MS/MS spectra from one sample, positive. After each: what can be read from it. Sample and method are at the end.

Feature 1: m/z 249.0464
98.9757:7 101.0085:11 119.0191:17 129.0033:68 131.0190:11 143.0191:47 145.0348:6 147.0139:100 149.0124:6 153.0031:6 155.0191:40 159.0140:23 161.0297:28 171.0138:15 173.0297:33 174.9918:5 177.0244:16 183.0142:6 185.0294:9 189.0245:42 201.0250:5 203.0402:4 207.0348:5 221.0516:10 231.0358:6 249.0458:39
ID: Unknown. tR 0.4 min.

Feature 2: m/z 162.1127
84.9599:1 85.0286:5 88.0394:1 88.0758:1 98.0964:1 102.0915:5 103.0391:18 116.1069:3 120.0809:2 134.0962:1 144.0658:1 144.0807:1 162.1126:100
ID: The ion is C7H16NO3+. Likely class: Organonitrogen compounds. tR 0.5 min.
Assigned peaks: m/z 162.1126 C7H16NO3+ (precursor); m/z 116.1069 C6H14NO+ (loss of CH2O2); m/z 103.0391 C4H7O3+ (loss of C3H9N); m/z 102.0915 C5H12NO+ (loss of C2H4O2); m/z 98.0964 C6H12N+ (loss of CH2O2 + H2O); m/z 88.0758 C4H10NO+ (loss of C3H6O2); m/z 88.0394 C3H6NO2+ (loss of C4H10O); m/z 85.0286 C4H5O2+ (loss of C3H11NO)

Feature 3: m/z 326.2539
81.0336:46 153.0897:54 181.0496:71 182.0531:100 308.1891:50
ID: Not annotated. tR 3.3 min.

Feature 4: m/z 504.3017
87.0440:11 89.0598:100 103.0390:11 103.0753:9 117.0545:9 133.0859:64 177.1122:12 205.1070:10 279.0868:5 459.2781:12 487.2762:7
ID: Likely formula C21H42O12 ([M+NH4]+, ion C21H46NO12+). Likely class: Carboxylic acids and derivatives. tR 3.0 min.
Assigned peaks: m/z 487.2762 C21H43O12+ (loss of NH3); m/z 205.1070 C9H17O5+; m/z 177.1122 C8H17O4+; m/z 133.0859 C6H13O3+; m/z 117.0545 C5H9O3+; m/z 103.0753 C5H11O2+; m/z 103.0390 C4H7O3+; m/z 89.0598 C4H9O2+; m/z 87.0440 C4H7O2+
Ranked candidates for C21H42O12 [M+NH4]+: O=C(O)CCOCCOCCOCCOCCOCCOCCOCCOCCOCCO 0.15; COC(=O)COCCOCCOCCOCCOCCOCCOCCOCCOCCO 0.07; not listed 0.78

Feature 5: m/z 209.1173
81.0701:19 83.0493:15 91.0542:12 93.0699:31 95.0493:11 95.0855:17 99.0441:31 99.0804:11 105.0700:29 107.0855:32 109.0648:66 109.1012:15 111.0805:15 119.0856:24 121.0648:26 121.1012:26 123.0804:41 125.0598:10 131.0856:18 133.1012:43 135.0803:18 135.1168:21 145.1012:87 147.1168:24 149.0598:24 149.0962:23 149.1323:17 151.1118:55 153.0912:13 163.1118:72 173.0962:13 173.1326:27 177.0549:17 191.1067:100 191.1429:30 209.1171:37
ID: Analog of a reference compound (CC(C(=O)O)=C1CCC2(C)CCC(=O)C(C)C2C1=O); mass difference -56.0262, -C3H4O. Likely C12H16O3, observed as [M+H]+. The link is tentative. tR 3.4 min.
Assigned peaks: m/z 209.1171 C12H17O3+ (precursor); m/z 191.1067 C12H15O2+ (loss of H2O); m/z 173.0962 C12H13O+ (loss of 2 H2O); m/z 163.1118 C11H15O+ (loss of CH2O2); m/z 149.0962 C10H13O+ (loss of C2H4O2); m/z 147.1168 C11H15+ (loss of CH2O3); m/z 145.1012 C11H13+ (loss of CH2O2 + H2O); m/z 135.1168 C10H15+ (loss of C2H2O3); m/z 135.0803 C9H11O+ (loss of C3H6O2); m/z 133.1012 C10H13+ (loss of C2H4O3); m/z 131.0856 C10H11+ (loss of C2H6O3); m/z 123.0804 C8H11O+ (loss of C4H6O2); m/z 121.1012 C9H13+ (loss of C3H4O3); m/z 121.0648 C8H9O+ (loss of C4H8O2); m/z 119.0856 C9H11+ (loss of C3H6O3); m/z 111.0805 C7H11O+ (loss of C5H6O2); m/z 109.0648 C7H9O+; m/z 107.0855 C8H11+; m/z 105.0700 C8H9+; m/z 95.0855 C7H11+; m/z 95.0493 C6H7O+; m/z 93.0699 C7H9+; m/z 91.0542 C7H7+; m/z 83.0493 C5H7O+; m/z 81.0701 C6H9+

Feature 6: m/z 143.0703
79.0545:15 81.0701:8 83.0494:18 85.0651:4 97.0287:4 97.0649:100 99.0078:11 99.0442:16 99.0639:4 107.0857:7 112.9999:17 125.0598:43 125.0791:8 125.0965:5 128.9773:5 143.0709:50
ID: The ion is C7H11O3+. tR 0.5 min.
Assigned peaks: m/z 143.0709 C7H11O3+ (precursor); m/z 125.0598 C7H9O2+ (loss of H2O); m/z 99.0442 C5H7O2+ (loss of C2H4O); m/z 99.0078 C4H3O3+ (loss of C3H8); m/z 97.0649 C6H9O+ (loss of CH2O2); m/z 97.0287 C5H5O2+ (loss of C2H6O); m/z 85.0651 C5H9O+ (loss of C2H2O2); m/z 83.0494 C5H7O+ (loss of C2H4O2); m/z 81.0701 C6H9+ (loss of CH2O3); m/z 79.0545 C6H7+ (loss of CH2O2 + H2O)

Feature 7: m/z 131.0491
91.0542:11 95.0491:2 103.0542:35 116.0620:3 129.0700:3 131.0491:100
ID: The ion is C9H7O+. May be an in-source fragment. tR 2.6 min.
Assigned peaks: m/z 131.0491 C9H7O+ (precursor); m/z 103.0542 C8H7+ (loss of CO)

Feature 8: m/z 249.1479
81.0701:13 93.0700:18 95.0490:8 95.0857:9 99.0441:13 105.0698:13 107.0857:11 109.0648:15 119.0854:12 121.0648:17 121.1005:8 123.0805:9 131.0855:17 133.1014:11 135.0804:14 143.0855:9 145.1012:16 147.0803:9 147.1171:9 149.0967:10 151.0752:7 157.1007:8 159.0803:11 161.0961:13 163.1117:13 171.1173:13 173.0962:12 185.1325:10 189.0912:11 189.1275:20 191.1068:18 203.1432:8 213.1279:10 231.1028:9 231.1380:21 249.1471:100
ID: No annotation. tR 3.4 min.

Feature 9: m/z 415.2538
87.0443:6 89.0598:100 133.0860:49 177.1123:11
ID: Tentative: Nonaethylene glycol (C18H38O10, [M+H]+), O(CCO)CCOCCOCCOCCOCCOCCOCCOCCO, or a close isomer. Class: Organic oxygen compounds > Organooxygen compounds. tR 2.6 min.
Assigned peaks: m/z 177.1123 C8H17O4+; m/z 133.0860 C6H13O3+; m/z 89.0598 C4H9O2+; m/z 87.0443 C4H7O2+

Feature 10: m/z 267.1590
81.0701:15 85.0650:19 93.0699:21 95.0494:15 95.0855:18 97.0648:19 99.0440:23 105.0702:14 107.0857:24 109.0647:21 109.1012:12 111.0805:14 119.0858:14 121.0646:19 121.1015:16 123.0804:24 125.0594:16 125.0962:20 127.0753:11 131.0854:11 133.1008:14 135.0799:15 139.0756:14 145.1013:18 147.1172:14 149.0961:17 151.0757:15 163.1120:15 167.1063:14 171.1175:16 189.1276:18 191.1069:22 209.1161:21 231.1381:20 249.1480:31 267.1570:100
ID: Unknown. tR 3.4 min.

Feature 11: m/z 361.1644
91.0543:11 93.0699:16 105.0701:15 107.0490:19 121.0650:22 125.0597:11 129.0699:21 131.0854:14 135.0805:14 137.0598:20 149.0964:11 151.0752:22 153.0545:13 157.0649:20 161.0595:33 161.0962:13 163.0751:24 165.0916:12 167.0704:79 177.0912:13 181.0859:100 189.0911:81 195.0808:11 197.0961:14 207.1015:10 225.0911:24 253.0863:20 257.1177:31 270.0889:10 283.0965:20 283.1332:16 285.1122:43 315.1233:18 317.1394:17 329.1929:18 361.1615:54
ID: Unassigned. tR 3.4 min.

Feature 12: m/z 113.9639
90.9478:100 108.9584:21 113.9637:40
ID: Not annotated. tR 0.8 min.

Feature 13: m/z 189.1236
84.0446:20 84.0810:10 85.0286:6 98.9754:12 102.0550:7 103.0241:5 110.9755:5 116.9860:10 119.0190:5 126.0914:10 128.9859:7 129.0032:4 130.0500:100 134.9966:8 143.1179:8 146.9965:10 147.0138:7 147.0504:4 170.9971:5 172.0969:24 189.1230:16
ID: Likely formula C8H16N2O3 ([M+H]+, ion C8H17N2O3+). Likely class: Carboxylic acids and derivatives. tR 0.3 min.
Assigned peaks: m/z 189.1230 C8H17N2O3+ (precursor); m/z 172.0969 C8H14NO3+ (loss of NH3); m/z 143.1179 C7H15N2O+ (loss of CH2O2); m/z 130.0500 C5H8NO3+ (loss of C3H9N); m/z 126.0914 C7H12NO+ (loss of CH5NO2); m/z 102.0550 C4H8NO2+ (loss of C4H9NO); m/z 85.0286 C4H5O2+; m/z 84.0810 C5H10N+; m/z 84.0446 C4H6NO+

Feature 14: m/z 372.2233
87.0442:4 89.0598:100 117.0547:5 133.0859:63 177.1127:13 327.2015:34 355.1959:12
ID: Likely formula C15H30O9 ([M+NH4]+, ion C15H34NO9+). Likely class: Carboxylic acids and derivatives. tR 2.6 min.
Assigned peaks: m/z 355.1959 C15H31O9+ (loss of NH3); m/z 327.2015 C14H31O8+ (loss of CH3NO); m/z 177.1127 C8H17O4+; m/z 133.0859 C6H13O3+; m/z 117.0547 C5H9O3+; m/z 89.0598 C4H9O2+; m/z 87.0442 C4H7O2+
Ranked candidates for C15H30O9 [M+NH4]+: O=C(O)CCOCCOCCOCCOCCOCCOCCO 0.43; COC(=O)COCCOCCOCCOCCOCCOCCO 0.09; not listed 0.48

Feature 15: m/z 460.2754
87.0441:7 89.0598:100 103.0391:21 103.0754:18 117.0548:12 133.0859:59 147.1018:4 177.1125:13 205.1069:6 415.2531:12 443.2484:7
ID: Likely formula C19H38O11 ([M+NH4]+, ion C19H42NO11+). Likely class: Carboxylic acids and derivatives. tR 2.9 min.
Assigned peaks: m/z 443.2484 C19H39O11+ (loss of NH3); m/z 415.2531 C18H39O10+ (loss of CH3NO); m/z 205.1069 C9H17O5+; m/z 177.1125 C8H17O4+; m/z 147.1018 C7H15O3+; m/z 133.0859 C6H13O3+; m/z 117.0548 C5H9O3+; m/z 103.0754 C5H11O2+; m/z 103.0391 C4H7O3+; m/z 89.0598 C4H9O2+; m/z 87.0441 C4H7O2+
Ranked candidates for C19H38O11 [M+NH4]+: O=C(O)CCOCCOCCOCCOCCOCCOCCOCCOCCO 0.11; COC(=O)COCCOCCOCCOCCOCCOCCOCCOCCO 0.09; not listed 0.80

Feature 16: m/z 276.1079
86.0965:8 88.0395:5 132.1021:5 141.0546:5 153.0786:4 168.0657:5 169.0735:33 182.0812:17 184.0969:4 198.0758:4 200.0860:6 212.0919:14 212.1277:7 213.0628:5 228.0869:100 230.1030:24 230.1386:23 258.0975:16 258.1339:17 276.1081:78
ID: The ion is C11H18NO7+. tR 0.4 min.
Assigned peaks: m/z 276.1081 C11H18NO7+ (precursor); m/z 258.0975 C11H16NO6+ (loss of H2O); m/z 230.1030 C10H16NO5+ (loss of CH2O2); m/z 228.0869 C10H14NO5+ (loss of CH4O2); m/z 212.0919 C10H14NO4+ (loss of CH2O2 + H2O); m/z 198.0758 C9H12NO4+ (loss of C2H6O3); m/z 184.0969 C9H14NO3+ (loss of C2H4O4); m/z 182.0812 C9H12NO3+ (loss of C2H6O4); m/z 169.0735 C8H11NO3+•; m/z 168.0657 C8H10NO3+; m/z 141.0546 C7H9O3+; m/z 132.1021 C6H14NO2+; m/z 88.0395 C3H6NO2+; m/z 86.0965 C5H12N+

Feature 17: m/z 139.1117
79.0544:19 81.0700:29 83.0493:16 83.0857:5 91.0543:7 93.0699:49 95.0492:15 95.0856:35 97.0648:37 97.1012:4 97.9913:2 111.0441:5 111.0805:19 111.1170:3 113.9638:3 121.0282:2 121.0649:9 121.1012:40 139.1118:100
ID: The ion is C9H15O+. tR 3.2 min.
Assigned peaks: m/z 139.1118 C9H15O+ (precursor); m/z 121.1012 C9H13+ (loss of H2O); m/z 111.1170 C8H15+ (loss of CO); m/z 111.0805 C7H11O+ (loss of C2H4); m/z 97.1012 C7H13+ (loss of C2H2O); m/z 97.0648 C6H9O+ (loss of C3H6); m/z 95.0856 C7H11+ (loss of C2H4O); m/z 95.0492 C6H7O+ (loss of C3H8); m/z 93.0699 C7H9+ (loss of C2H6O); m/z 91.0543 C7H7+ (loss of C2H8O); m/z 83.0857 C6H11+ (loss of C3H4O); m/z 83.0493 C5H7O+ (loss of C4H8); m/z 81.0700 C6H9+ (loss of C3H6O); m/z 79.0544 C6H7+ (loss of C3H8O)

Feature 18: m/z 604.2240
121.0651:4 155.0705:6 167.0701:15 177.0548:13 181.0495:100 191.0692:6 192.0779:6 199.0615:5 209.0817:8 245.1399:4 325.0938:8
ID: Likely formula C26H34O15 ([M+NH4]+, ion C26H38NO15+). Likely class: Tannins. tR 2.5 min.
Assigned peaks: m/z 209.0817 C11H13O4+; m/z 181.0495 C9H9O4+; m/z 177.0548 C10H9O3+; m/z 167.0701 C9H11O3+; m/z 155.0705 C8H11O3+; m/z 121.0651 C8H9O+
Ranked candidates for C26H34O15 [M+NH4]+: COc1cc(C(=O)OCC2OC(OC(CO)C(O)c3cc(OC)c(O)c(OC)c3)C(O)C(O)C2O)cc(OC)c1O 0.45; COc1cc(C(=O)OCC2OC(Oc3c(OC)cc(C(O)C(O)CO)cc3OC)C(O)C(O)C2O)cc(OC)c1O (in silico) 0.10; not listed 0.45

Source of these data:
Source given for the study: Homo sapiens
MS platform: Q Exactive
This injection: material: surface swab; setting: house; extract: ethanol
Project: Homechem LCMS data
Keywords: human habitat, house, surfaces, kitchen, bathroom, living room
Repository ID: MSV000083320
